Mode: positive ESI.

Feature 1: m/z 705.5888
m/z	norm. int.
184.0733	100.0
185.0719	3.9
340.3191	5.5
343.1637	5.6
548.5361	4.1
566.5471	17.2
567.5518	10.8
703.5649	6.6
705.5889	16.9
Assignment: Fragments are those of a sphingomyelin. Mass fits SM 34:0;O2, C39H81N2O6P, as [M+H]+. Retention time: 573 s.
Peak assignments: 705.5889 C39H82N2O6P+ (precursor); 566.5471 C36H72NO3+; 548.5361 C36H70NO2+; 340.3191 C21H42NO2+; 184.0733 C5H15NO4P+

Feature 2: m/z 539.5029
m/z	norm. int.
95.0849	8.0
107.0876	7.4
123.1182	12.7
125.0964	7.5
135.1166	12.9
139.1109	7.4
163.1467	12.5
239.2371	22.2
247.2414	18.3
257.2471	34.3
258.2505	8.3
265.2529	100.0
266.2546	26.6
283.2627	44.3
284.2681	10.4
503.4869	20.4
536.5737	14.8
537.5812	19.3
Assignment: Composition C34H67O4+; not identified further. (p = 1.00). Retention time: 703 s.
Peak assignments: 283.2627 C18H35O2+; 265.2529 C18H33O+; 257.2471 C16H33O2+; 247.2414 C18H31+; 239.2371 C16H31O+; 139.1109 C9H15O+; 135.1166 C10H15+; 125.0964 C8H13O+; 95.0849 C7H11+

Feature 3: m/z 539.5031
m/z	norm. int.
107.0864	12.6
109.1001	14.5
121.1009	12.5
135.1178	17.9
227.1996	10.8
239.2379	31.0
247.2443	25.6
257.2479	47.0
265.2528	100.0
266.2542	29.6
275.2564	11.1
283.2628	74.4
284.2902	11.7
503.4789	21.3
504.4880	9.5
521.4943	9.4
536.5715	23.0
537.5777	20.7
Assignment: Composition C34H67O4+; not identified further. Class: Fatty Acyls. (p = 1.00). Retention time: 705 s.
Peak assignments: 521.4943 C34H65O3+; 503.4789 C34H63O2+; 283.2628 C18H35O2+; 275.2564 C16H35O3+; 265.2528 C18H33O+; 257.2479 C16H33O2+; 239.2379 C16H31O+; 227.1996 C14H27O2+; 121.1009 C9H13+; 109.1001 C8H13+; 107.0864 C8H11+

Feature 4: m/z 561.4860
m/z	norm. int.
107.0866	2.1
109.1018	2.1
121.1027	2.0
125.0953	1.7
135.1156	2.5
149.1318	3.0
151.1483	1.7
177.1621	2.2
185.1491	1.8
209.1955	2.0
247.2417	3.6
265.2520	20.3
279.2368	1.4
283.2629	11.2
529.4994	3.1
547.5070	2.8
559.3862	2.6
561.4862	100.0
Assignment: Likely formula C34H66O4 ([M+Na]+, ion C34H66NaO4+). Another ion of the same compound would help confirm this. (p = 0.93). Retention time: 709 s.
Peak assignments: 561.4862 C34H66NaO4+ (precursor); 283.2629 C18H35O2+; 265.2520 C18H33O+; 247.2417 C18H31+; 151.1483 C11H19+; 149.1318 C11H17+; 125.0953 C8H13O+; 109.1018 C8H13+

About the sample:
Instrument: maXis
Study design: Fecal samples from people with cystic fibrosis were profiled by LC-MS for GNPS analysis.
Run type: blank
Data set: CF Fecal study
MassIVE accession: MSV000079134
